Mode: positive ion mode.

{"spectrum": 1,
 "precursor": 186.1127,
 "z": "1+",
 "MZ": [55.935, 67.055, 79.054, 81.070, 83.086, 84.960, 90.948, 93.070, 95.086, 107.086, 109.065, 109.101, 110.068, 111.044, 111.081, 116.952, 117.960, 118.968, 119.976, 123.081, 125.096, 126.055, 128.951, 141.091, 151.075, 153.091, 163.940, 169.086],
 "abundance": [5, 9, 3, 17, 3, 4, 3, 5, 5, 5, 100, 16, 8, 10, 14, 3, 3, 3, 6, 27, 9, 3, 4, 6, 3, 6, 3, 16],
 "assignment": ["", "C5H7+", "", "C6H9+", "", "", "", "C7H9+ loss of C2H7NO3", "C7H11+ loss of C2H5NO3", "C8H11+ loss of CH5NO3", "C7H9O+ loss of C2H7NO2", "C8H13+ loss of CH3NO3", "", "C6H7O2+ loss of C3H9NO", "C7H11O+ loss of C2H5NO2", "", "", "", "", "C8H11O+ loss of CH5NO2", "C8H13O+ loss of CH3NO2", "", "", "C8H13O2+ loss of CH3NO", "", "", "", "C9H13O3+ loss of NH3"]}
-> Tentative composition C9H16NO3+. (p = 0.81). Elutes at 2.3 min.

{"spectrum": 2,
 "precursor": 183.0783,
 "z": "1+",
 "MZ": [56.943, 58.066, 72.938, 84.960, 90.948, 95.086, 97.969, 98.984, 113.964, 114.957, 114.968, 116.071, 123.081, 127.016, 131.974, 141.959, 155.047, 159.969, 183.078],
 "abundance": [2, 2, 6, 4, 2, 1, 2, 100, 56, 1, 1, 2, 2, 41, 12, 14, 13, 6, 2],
 "assignment": ["", "", "", "", "", "", "", "H4O4P+ loss of C6H12", "", "", "", "", "", "C2H8O4P+ loss of C4H8", "", "", "C4H12O4P+ loss of C2H4", "", "C6H16O4P+ (precursor)"]}
-> Best structure, with high confidence: Triethyl phosphate, CCOP(=O)(OCC)OCC (C6H15O4P, [M+H]+). Likely class: Organic phosphoric acids and derivatives. (p = 0.97). Elutes at 2.9 min.
Ranked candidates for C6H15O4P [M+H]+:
Triethyl phosphate, CCOP(=O)(OCC)OCC 0.97
other 0.03

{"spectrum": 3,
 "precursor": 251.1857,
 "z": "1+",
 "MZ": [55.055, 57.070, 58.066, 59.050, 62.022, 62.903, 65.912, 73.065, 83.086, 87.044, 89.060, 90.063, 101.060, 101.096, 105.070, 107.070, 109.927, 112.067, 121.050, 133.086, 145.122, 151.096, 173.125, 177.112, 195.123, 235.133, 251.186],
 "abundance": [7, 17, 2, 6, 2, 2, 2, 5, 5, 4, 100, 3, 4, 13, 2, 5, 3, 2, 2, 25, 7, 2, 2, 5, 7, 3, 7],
 "assignment": ["C4H7+", "C4H9+", "", "C3H7O+", "", "", "", "C4H9O+", "C6H11+", "C4H7O2+", "C4H9O2+", "", "", "C6H13O+", "", "C4H11O3+", "", "", "", "C6H13O3+", "C8H17O2+", "C6H15O4+", "", "C8H17O4+ loss of C4H10O", "C8H19O5+ loss of C4H8", "", "C12H27O5+ (precursor)"]}
-> Tetraethyleneglycol monobutyl ether, C12H26O5, [M+H]+, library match (level 2). SMILES CCCCOCCOCCOCCOCCO. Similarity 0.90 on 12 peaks. Elutes at 3.0 min.

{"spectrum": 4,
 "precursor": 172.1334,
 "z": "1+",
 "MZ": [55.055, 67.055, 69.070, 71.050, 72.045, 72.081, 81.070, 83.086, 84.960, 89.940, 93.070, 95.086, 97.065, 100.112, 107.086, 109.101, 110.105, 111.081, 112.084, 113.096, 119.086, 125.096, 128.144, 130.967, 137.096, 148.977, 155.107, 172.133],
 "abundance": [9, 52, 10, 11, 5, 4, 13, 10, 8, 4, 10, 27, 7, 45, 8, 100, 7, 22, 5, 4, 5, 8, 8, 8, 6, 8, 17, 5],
 "assignment": ["C4H7+", "C5H7+", "C5H9+", "C4H7O+", "", "", "C6H9+ loss of C3H9NO2", "C6H11+ loss of C3H7NO2", "", "", "C7H9+ loss of C2H9NO2", "C7H11+ loss of C2H7NO2", "C6H9O+ loss of C3H9NO", "", "C8H11+ loss of CH7NO2", "C8H13+ loss of CH5NO2", "", "C7H11O+ loss of C2H7NO", "", "C7H13O+ loss of C2H5NO", "C9H11+ loss of 2 H2O + NH3", "C8H13O+ loss of CH5NO", "", "", "C9H13O+ loss of H2O + NH3", "", "C9H15O2+ loss of NH3", "C9H18NO2+ (precursor)"]}
-> Composition C9H18NO2+; not identified further. (p = 1.00). Elutes at 2.5 min.

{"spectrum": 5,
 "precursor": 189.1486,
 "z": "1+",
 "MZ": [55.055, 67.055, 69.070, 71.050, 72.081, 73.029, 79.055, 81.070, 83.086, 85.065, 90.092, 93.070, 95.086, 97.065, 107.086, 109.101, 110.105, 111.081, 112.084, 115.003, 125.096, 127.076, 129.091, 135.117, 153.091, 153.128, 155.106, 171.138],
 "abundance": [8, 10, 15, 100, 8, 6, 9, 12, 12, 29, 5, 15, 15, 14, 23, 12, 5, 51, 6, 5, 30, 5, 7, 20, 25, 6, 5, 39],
 "assignment": ["C4H7+", "C5H7+", "C5H9+", "C4H7O+", "", "C3H5O2+", "C6H7+", "C6H9+", "C6H11+", "C5H9O+", "", "C7H9+ loss of C3H12O3", "C7H11+ loss of C3H10O3", "C6H9O+ loss of C4H12O2", "C8H11+ loss of C2H10O3", "C8H13+ loss of C2H8O3", "", "C7H11O+ loss of C3H10O2", "", "", "C8H13O+ loss of C2H8O2", "C7H11O2+ loss of C3H10O", "C7H13O2+ loss of C3H8O", "C10H15+ loss of 3 H2O", "", "C10H17O+ loss of 2 H2O", "C9H15O2+ loss of CH6O", "C10H19O2+ loss of H2O"]}
-> C10H21O3+; most likely C10H20O3 as [M+H]+. No structure assigned. (p = 0.95). Elutes at 2.3 min.
Ranked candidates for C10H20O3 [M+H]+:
10-Hydroxydecanoic acid, O=C(O)CCCCCCCCCO 0.06
2,6-Dimethyl-7-octene-2,3,6-triol, C=CC(C)(O)CCC(O)C(C)(C)O 0.04
other 0.90

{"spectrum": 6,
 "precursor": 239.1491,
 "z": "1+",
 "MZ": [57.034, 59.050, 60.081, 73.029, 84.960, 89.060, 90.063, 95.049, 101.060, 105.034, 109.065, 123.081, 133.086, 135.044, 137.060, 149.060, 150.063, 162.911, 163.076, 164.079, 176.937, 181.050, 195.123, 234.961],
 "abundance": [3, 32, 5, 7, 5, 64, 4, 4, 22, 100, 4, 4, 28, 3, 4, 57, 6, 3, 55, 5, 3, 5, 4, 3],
 "assignment": ["", "C3H7O+", "", "C3H5O2+", "", "C4H9O2+", "", "", "C5H9O2+", "C7H5O+", "", "C8H11O+", "C6H13O3+", "", "", "", "", "", "", "", "", "", "C8H19O5+ loss of C2H4O", ""]}
-> Composition C10H23O6+; not identified further. May be an in-source fragment. (p = 0.97). Elutes at 0.9 min.

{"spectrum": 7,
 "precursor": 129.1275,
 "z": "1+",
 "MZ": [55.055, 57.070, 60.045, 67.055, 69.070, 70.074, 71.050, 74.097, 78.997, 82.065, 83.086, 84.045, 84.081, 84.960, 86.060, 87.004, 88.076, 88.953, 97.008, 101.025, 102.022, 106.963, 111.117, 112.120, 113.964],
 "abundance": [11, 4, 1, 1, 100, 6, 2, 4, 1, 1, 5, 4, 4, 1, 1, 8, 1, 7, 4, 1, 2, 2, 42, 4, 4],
 "assignment": ["C4H7+ loss of C4H10O", "", "", "", "C5H9+ loss of C3H8O", "", "", "", "", "", "C6H11+ loss of C2H6O", "", "", "", "", "", "", "", "", "", "", "", "C8H15+ loss of H2O", "", ""]}
-> C8H17O+; most likely C8H16O as [M+H]+. No structure assigned. (p = 0.91). Elutes at 2.1 min.

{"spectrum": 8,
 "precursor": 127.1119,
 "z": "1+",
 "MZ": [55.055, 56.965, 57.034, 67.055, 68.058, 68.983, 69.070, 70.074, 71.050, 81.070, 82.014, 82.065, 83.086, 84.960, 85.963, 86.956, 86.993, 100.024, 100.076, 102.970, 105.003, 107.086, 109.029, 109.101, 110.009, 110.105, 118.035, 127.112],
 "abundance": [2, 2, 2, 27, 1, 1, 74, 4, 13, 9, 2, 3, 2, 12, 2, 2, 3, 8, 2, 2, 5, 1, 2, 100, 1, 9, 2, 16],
 "assignment": ["", "", "", "C5H7+ loss of C3H8O", "", "", "C5H9+ loss of C3H6O", "", "C4H7O+ loss of C4H8", "C6H9+ loss of C2H6O", "", "", "", "", "", "", "", "", "", "", "", "", "", "C8H13+ loss of H2O", "", "", "", "C8H15O+ (precursor)"]}
-> Composition C8H15O+; not identified further. (p = 1.00). Elutes at 2.4 min.
Ranked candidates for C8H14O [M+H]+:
sulcatone, CC(=O)CCC=C(C)C 0.32
5-Octen-2-one, CCC=CCCC(C)=O 0.05
5-Methyl-5-hepten-2-one, CC=C(C)CCC(C)=O 0.05
other 0.58

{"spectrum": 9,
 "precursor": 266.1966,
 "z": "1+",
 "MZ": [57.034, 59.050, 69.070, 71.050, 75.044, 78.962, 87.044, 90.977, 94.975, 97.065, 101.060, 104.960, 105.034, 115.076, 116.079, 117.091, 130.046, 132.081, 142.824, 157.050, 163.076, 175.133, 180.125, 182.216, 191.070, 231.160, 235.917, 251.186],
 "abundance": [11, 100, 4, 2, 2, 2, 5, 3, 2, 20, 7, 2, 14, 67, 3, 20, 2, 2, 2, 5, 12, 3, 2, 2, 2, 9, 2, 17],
 "assignment": ["C3H5O+", "C3H7O+", "C5H9+", "", "", "", "C4H7O2+", "", "", "C6H9O+", "C5H9O2+", "", "C7H5O+", "C6H11O2+", "", "C6H13O2+", "", "", "", "", "", "", "", "", "", "C12H23O4+ loss of H2O + NH3", "", ""]}
-> C12H28NO5+; most likely C12H24O5 as [M+NH4]+. No structure assigned. Likely class: Organooxygen compounds. (p = 0.97). Elutes at 2.6 min.

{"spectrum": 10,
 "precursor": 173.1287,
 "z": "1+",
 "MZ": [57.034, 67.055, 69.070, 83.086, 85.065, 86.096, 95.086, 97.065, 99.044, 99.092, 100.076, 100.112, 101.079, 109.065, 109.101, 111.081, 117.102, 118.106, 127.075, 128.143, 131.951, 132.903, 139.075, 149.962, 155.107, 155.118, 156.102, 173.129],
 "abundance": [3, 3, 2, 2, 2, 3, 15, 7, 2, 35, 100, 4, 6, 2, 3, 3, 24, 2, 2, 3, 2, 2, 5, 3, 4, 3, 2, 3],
 "assignment": ["", "", "", "", "", "", "C7H11+ loss of CH6N2O2", "C6H9O+ loss of C2H8N2O", "", "C5H11N2+ loss of C3H6O2", "C5H10NO+ loss of C3H7NO", "", "", "", "", "", "C5H13N2O+ loss of C3H4O", "", "", "", "", "", "", "", "", "", "", "C8H17N2O2+ (precursor)"]}
-> C8H17N2O2+; most likely C8H16N2O2 as [M+H]+. No structure assigned. Likely class: Carboxylic acids and derivatives. (p = 0.93). Elutes at 0.6 min.
Ranked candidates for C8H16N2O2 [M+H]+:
N-[2-(propanoylamino)ethyl]propanamide, CCC(=O)NCCNC(=O)CC 0.52
other 0.48

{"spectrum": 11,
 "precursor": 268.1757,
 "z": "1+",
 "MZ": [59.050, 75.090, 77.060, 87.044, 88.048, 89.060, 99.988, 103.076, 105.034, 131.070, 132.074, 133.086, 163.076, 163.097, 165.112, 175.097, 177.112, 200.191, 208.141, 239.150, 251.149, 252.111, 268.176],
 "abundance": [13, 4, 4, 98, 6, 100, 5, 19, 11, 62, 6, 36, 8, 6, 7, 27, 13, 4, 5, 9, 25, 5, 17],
 "assignment": ["C3H7O+", "", "C3H9O2+", "C4H7O2+", "", "C4H9O2+", "", "C5H11O2+", "C7H5O+", "C6H11O3+", "", "C6H13O3+", "", "C7H15O4+", "C7H17O4+", "C8H15O4+ loss of C3H11NO2", "C8H17O4+ loss of C3H9NO2", "", "", "C10H23O6+ loss of CH3N", "C11H23O6+ loss of NH3", "", "C11H26NO6+ (precursor)"]}
-> C11H26NO6+; most likely C11H22O6 as [M+NH4]+. No structure assigned. (p = 0.94). Elutes at 2.1 min.
Ranked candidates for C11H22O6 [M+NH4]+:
COCCOCCOCCOCCOCC=O 0.22
methyl 3-[2-[2-(2-methoxyethoxy)ethoxy]ethoxy]propanoate, COCCOCCOCCOCCC(=O)OC 0.14
other 0.64

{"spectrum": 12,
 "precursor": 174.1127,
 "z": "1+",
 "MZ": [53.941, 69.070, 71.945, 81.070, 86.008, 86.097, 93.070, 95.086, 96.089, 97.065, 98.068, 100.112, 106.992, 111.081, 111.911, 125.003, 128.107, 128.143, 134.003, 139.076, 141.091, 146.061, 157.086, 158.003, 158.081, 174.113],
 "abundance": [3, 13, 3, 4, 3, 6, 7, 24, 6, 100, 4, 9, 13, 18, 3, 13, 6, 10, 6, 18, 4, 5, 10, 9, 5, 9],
 "assignment": ["", "C5H9+", "", "C6H9+ loss of C2H7NO3", "", "", "C7H9+ loss of CH7NO3", "C7H11+ loss of CH5NO3", "", "C6H9O+ loss of C2H7NO2", "", "", "", "C7H11O+ loss of CH5NO2", "", "", "", "", "", "C8H11O2+ loss of H2O + NH3", "", "", "C8H13O3+ loss of NH3", "", "C7H12NO3+ loss of CH4", "C8H16NO3+ (precursor)"]}
-> C8H16NO3+; most likely C8H12O3 as [M+NH4]+. No structure assigned. (p = 0.77). Elutes at 1.3 min.

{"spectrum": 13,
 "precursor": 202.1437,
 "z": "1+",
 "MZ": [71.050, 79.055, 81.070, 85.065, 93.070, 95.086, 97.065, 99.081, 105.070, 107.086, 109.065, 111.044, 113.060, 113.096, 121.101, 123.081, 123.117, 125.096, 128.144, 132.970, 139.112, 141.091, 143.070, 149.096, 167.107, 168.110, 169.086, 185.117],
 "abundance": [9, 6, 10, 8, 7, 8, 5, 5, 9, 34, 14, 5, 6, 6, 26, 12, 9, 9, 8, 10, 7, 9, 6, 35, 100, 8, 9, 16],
 "assignment": ["C4H7O+", "C6H7+", "C6H9+", "C5H9O+", "C7H9+", "C7H11+", "C6H9O+", "C6H11O+", "C8H9+ loss of C2H11NO3", "C8H11+ loss of C2H9NO3", "C7H9O+ loss of C3H11NO2", "C6H7O2+ loss of C4H13NO", "C6H9O2+ loss of C4H11NO", "C7H13O+ loss of C3H7NO2", "C9H13+ loss of CH7NO3", "C8H11O+ loss of C2H9NO2", "C9H15+ loss of CH5NO3", "C8H13O+ loss of C2H7NO2", "", "", "C9H15O+ loss of CH5NO2", "C8H13O2+ loss of C2H7NO", "C7H11O3+ loss of C3H9N", "C10H13O+ loss of 2 H2O + NH3", "C10H15O2+ loss of H2O + NH3", "", "", "C10H17O3+ loss of NH3"]}
-> Composition C10H20NO3+; not identified further. (p = 1.00). Elutes at 2.6 min.

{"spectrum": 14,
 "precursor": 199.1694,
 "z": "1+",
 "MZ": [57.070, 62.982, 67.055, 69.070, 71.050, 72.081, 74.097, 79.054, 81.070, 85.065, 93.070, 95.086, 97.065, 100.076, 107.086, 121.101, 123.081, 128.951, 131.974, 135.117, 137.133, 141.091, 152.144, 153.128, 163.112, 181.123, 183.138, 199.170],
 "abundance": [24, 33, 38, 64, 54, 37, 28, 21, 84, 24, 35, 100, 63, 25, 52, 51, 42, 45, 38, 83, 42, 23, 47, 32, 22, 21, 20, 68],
 "assignment": ["C4H9+", "", "C5H7+", "C5H9+", "C4H7O+", "", "", "C6H7+", "C6H9+", "C5H9O+", "C7H9+", "C7H11+", "C6H9O+", "", "C8H11+ loss of C4H12O2", "C9H13+ loss of C3H10O2", "", "", "", "C10H15+ loss of C2H8O2", "C10H17+ loss of C2H6O2", "C8H13O2+ loss of C4H10", "", "C10H17O+ loss of C2H6O", "", "", "C11H19O2+ loss of CH4", "C12H23O2+ (precursor)"]}
-> Composition C12H23O2+; not identified further. (p = 1.00). Elutes at 3.1 min.

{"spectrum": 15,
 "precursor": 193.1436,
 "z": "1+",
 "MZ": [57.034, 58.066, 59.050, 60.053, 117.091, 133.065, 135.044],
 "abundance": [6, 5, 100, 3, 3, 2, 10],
 "assignment": ["C3H5O+", "", "C3H7O+", "", "", "", ""]}
-> C9H21O4+; most likely C9H20O4 as [M+H]+. No structure assigned. Likely class: Organooxygen compounds. (p = 0.99). Elutes at 2.1 min.
Ranked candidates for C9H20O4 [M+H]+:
2-[2-(2-hydroxypropoxy)propoxy]propan-1-ol, CC(O)COC(C)COC(C)CO 0.34
3-[3-(3-hydroxypropoxy)propoxy]propan-1-ol, OCCCOCCCOCCCO 0.28
1-[2-(2-hydroxypropoxy)propoxy]propan-2-ol, CC(O)COCC(C)OCC(C)O 0.05
other 0.33

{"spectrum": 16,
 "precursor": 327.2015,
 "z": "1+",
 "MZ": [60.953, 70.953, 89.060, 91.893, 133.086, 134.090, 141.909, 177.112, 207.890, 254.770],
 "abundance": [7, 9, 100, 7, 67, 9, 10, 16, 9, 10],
 "assignment": ["", "", "C4H9O2+", "", "C6H13O3+", "", "", "C8H17O4+", "", ""]}
-> Best structure, with high confidence: heptaethylene glycol, OCCOCCOCCOCCOCCOCCOCCO (C14H30O8, [M+H]+). Likely class: Organooxygen compounds. (p = 0.95). Elutes at 2.1 min.
Ranked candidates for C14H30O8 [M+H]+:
heptaethylene glycol, OCCOCCOCCOCCOCCOCCOCCO 0.95
other 0.05

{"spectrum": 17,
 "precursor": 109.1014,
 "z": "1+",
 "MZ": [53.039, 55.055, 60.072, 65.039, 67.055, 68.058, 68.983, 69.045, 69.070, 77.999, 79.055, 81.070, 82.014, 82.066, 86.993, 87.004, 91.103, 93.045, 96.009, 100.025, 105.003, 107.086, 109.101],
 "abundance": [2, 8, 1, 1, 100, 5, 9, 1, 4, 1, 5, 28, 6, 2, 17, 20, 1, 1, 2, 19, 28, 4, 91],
 "assignment": ["", "C4H7+ loss of C4H6", "", "", "C5H7+ loss of C3H6", "", "", "", "C5H9+ loss of C3H4", "", "C6H7+ loss of C2H6", "C6H9+ loss of C2H4", "", "", "", "", "", "", "", "", "", "", "C8H13+ (precursor)"]}
-> Composition C8H13+; not identified further. (p = 1.00). Elutes at 2.4 min.

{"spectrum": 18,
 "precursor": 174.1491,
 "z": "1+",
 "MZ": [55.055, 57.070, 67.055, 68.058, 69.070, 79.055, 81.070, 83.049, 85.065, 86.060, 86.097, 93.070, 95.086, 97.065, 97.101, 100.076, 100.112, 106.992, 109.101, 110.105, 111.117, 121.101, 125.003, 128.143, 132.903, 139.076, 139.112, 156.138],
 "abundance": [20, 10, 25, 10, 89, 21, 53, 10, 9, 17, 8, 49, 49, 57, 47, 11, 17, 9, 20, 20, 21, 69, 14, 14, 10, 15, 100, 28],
 "assignment": ["C4H7+", "C4H9+", "C5H7+", "", "C5H9+", "C6H7+ loss of C3H13NO2", "C6H9+ loss of C3H11NO2", "C5H7O+ loss of C4H13NO", "C5H9O+ loss of C4H11NO", "C4H8NO+ loss of C5H12O", "C5H12N+ loss of C4H8O2", "C7H9+ loss of C2H11NO2", "C7H11+ loss of C2H9NO2", "C6H9O+ loss of C3H11NO", "C7H13+ loss of C2H7NO2", "C5H10NO+ loss of C4H10O", "C6H14N+ loss of C3H6O2", "", "", "", "C8H15+ loss of CH5NO2", "C9H13+ loss of 2 H2O + NH3", "", "C8H18N+ loss of CH2O2", "", "", "C9H15O+ loss of H2O + NH3", "C9H18NO+ loss of H2O"]}
-> Level 3: related to the [M+H]+ ion of Allyl hexanoate, C=CCOC(=O)CCCCC, with +H3N (+17.0265 Da). 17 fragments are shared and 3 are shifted. Ion formula C9H20NO2+. Probably ammonia added, most simply the ammonium adduct of the same compound; the site is not known. The formula is firmer than the structure. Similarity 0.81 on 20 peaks. Elutes at 2.4 min.

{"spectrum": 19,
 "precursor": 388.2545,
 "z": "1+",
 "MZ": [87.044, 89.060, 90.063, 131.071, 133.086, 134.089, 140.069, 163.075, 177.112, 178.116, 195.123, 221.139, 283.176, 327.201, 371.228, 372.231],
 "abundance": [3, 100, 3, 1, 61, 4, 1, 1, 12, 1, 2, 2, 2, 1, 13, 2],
 "assignment": ["", "C4H9O2+", "", "", "C6H13O3+", "", "", "", "C8H17O4+", "", "", "", "", "", "C16H35O9+ loss of NH3", ""]}
-> Best structure, with high confidence: Octaethylene glycol, OCCOCCOCCOCCOCCOCCOCCOCCO (C16H34O9, [M+NH4]+). Likely class: Organooxygen compounds. (p = 0.90). Elutes at 2.2 min.
Ranked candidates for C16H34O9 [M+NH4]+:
Octaethylene glycol, OCCOCCOCCOCCOCCOCCOCCOCCO 0.90
other 0.10

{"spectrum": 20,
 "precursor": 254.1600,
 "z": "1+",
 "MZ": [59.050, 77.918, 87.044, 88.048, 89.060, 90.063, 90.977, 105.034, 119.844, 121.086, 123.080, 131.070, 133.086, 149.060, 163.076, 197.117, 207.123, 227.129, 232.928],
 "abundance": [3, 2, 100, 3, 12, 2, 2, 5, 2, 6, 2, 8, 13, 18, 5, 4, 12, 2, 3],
 "assignment": ["", "", "C4H7O2+", "", "C4H9O2+", "", "", "C7H5O+", "", "C5H13O3+", "", "C6H11O3+", "C6H13O3+", "", "", "", "C9H19O5+ loss of CH5NO", "", ""]}
-> C10H24NO6+; most likely C10H20O6 as [M+NH4]+. No structure assigned. (p = 0.99). Elutes at 2.0 min.

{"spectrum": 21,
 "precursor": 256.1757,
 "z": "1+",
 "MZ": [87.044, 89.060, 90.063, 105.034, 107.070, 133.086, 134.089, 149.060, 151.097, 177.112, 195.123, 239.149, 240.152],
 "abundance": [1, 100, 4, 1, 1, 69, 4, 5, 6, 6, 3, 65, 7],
 "assignment": ["", "C4H9O2+", "", "", "", "C6H13O3+", "", "", "C6H15O4+", "C8H17O4+ loss of C2H9NO2", "", "C10H23O6+ loss of NH3", ""]}
-> Best structure, with high confidence: pentaethylene glycol, OCCOCCOCCOCCOCCO (C10H22O6, [M+NH4]+). Likely class: Organooxygen compounds. (p = 0.91). Elutes at 1.0 min.
Ranked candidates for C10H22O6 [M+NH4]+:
pentaethylene glycol, OCCOCCOCCOCCOCCO 0.91
other 0.09

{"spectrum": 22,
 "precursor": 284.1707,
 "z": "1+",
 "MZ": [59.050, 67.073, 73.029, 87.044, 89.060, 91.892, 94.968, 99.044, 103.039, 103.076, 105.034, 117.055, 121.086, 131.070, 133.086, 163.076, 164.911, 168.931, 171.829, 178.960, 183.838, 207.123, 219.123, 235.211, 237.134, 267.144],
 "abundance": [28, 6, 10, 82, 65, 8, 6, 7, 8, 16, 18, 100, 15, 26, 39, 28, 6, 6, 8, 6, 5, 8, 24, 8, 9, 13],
 "assignment": ["C3H7O+", "", "C3H5O2+", "C4H7O2+", "C4H9O2+", "", "", "C5H7O2+", "C4H7O3+", "C5H11O2+", "C7H5O+", "C5H9O3+", "C5H13O3+", "C6H11O3+", "C6H13O3+", "", "", "", "", "", "", "C9H19O5+ loss of C2H7NO2", "C10H19O5+ loss of CH7NO2", "", "C10H21O6+ loss of CH5NO", "C11H23O7+ loss of NH3"]}
-> C11H26NO7+; most likely C11H22O7 as [M+NH4]+. No structure assigned. (p = 0.95). Elutes at 2.1 min.

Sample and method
Acquired on: Q Exactive
Study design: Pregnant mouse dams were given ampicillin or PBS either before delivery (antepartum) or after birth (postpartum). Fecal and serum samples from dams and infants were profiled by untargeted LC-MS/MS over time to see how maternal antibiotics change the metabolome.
Sample: run type: blank; method: C18 positive mode DDA Q Exactive
Study: Maternal Infant Mouse Antibiotics
